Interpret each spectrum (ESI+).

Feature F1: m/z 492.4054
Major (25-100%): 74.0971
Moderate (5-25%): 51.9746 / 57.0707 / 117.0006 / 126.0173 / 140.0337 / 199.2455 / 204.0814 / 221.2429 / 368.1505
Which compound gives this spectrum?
Not annotated. Eluted at 52 s.

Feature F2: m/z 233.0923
Major (25-100%): 91.0548 [C7H7+] / 173.0711 [C10H9N2O+ loss of C2H4O2] / 233.0922 [precursor]
Moderate (5-25%): 61.0113 / 118.0654 [C8H8N+] / 130.0652 [C9H8N+] / 145.0759 [C9H9N2+ loss of C3H4O3] / 146.0603 [C9H8NO+ loss of C3H5NO2] / 156.0445 [C10H6NO+ loss of C2H7NO2] / 172.9924 / 174.0745 / 174.1280 / 188.0706 [C11H10NO2+ loss of CH3NO] / 190.9845 / 201.0662 [C11H9N2O2+ loss of CH4O] / 205.0008 / 208.9594 / 210.9558 / 216.0658 [C12H10NO3+ loss of NH3] / 219.0768 [C11H11N2O3+ loss of CH2]
Minor (0-5%): 178.9487
What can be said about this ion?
The ion is C12H13N2O3+. Class: Carboxylic acids and derivatives. Confidence 0.99. Eluted at 55 s.

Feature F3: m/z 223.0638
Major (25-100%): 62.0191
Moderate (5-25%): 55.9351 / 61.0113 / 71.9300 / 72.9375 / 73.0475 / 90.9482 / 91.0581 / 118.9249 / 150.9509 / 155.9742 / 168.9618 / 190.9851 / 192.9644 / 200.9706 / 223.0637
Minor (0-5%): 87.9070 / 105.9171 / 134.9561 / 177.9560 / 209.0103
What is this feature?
No annotation. Eluted at 57 s.

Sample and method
MS platform: Q Exactive HF
Preparation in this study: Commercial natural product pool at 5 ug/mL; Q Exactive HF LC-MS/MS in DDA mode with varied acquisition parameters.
This injection: material: commercial natural products pool; method: DDA, isolation window setting 4; dose: 5 ug/mL
Data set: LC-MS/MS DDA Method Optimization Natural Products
Keywords: Natural compounds, Parameters, DDA
